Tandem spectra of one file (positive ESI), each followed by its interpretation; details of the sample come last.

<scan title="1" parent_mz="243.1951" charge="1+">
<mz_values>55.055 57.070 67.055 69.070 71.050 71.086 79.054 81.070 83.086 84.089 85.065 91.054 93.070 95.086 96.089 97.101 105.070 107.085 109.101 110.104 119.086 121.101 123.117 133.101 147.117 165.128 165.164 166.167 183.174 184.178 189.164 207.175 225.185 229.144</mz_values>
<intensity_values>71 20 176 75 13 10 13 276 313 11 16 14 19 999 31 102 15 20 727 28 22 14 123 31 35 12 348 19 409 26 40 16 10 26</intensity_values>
<ion>"C4H7+" "" "C5H7+" "C5H9+" "" "" "" "C6H9+" "C6H11+" "" "" "" "" "C7H11+" "" "C7H13+" "" "" "C8H13+" "" "" "" "C9H15+" "" "" "" "C12H21+ (loss of C2H6O3)" "" "C12H23O+ (loss of C2H4O2)" "" "C14H21+ (loss of 3 H2O)" "" "" ""</ion>
</scan>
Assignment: Ion formula C14H27O3+; adduct and structure open. Observed at 4.4 min.
Structure candidates for C14H26O3 [M+H]+, most likely first: [(Z)-12-hydroxydodec-9-enyl] acetate, CC(=O)OCCCCCCCCC=CCCO (0.15); other (0.85)

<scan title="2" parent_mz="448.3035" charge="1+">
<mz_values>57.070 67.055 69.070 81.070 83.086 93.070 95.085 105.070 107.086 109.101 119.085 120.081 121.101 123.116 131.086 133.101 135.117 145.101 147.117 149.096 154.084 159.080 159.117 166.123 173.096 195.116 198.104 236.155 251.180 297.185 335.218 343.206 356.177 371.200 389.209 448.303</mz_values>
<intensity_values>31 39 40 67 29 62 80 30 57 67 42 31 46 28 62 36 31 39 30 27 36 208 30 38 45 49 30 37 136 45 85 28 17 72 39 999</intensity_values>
<ion>"C4H9+" "C5H7+" "C5H9+" "C6H9+" "C6H11+" "C7H9+" "C7H11+" "C8H9+" "C8H11+" "C8H13+" "C9H11+" "C8H10N+" "C9H13+" "C9H15+" "C10H11+" "C10H13+" "C10H15+" "C11H13+" "C11H15+" "C10H13O+" "C6H13NNaO2+" "C11H11O+" "C12H15+" "C10H16NO+" "C12H13O+" "C15H15+" "C14H14O+•" "C18H20+•" "" "" "C18H32NaO4+" "" "" "" "" "C24H43NNaO5+ precursor"</ion>
</scan>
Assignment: Ion formula C24H43NNaO5+; adduct and structure open. This ion alone may not settle the call. Observed at 4.4 min.

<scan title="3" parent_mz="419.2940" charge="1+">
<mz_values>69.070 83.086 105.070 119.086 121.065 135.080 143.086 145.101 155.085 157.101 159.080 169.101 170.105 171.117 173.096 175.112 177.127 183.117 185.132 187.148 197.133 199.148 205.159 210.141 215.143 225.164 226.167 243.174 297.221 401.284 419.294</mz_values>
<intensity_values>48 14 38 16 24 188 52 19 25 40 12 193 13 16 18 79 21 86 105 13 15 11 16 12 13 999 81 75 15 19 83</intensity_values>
<ion>"C5H9+" "" "" "" "" "C9H11O+" "C11H11+" "" "" "C12H13+" "" "C13H13+" "" "" "" "C12H15O+" "" "C14H15+" "C14H17+" "" "" "" "" "" "" "C17H21+" "" "C17H23O+" "" "" "C29H39O2+ precursor"</ion>
</scan>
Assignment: Best ion formula, uncertain: C29H39O2+. Observed at 4.4 min.

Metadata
Source given for the study: environmental samples
Instrument: Q Exactive
Study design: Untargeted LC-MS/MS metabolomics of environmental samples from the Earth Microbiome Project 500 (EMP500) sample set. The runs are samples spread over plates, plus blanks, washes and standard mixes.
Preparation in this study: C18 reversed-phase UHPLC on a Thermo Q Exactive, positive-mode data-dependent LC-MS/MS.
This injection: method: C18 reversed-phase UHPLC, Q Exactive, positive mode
Study: EMP 500 Metabolomics
